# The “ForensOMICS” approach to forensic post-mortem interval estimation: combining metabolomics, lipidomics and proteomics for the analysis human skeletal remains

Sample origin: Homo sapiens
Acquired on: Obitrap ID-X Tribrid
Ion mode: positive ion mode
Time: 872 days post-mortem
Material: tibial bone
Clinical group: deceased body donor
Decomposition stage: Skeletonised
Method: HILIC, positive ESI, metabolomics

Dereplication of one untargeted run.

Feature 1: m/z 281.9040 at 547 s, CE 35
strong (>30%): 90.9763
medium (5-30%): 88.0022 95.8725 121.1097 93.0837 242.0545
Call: Not annotated.

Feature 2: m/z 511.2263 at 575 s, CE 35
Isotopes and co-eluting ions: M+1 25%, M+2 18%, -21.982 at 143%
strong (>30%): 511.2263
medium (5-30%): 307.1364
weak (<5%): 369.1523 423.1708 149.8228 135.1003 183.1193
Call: Unassigned.

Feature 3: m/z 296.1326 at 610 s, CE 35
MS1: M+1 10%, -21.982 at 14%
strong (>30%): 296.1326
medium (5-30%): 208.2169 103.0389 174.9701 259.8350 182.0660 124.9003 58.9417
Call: Unknown.

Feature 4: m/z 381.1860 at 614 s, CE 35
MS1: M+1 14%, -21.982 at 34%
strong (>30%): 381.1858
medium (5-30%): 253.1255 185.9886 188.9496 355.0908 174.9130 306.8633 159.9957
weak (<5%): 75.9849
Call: Unassigned.

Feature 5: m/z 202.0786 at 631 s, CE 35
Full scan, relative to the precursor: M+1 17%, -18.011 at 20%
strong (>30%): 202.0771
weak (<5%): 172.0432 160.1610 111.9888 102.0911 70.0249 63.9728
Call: Not annotated.

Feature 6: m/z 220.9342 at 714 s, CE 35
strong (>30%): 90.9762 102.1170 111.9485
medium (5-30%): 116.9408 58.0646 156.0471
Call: No confident match or formula.

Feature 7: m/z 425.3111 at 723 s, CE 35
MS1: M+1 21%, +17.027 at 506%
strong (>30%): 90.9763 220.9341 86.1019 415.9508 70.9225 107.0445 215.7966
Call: Unassigned.
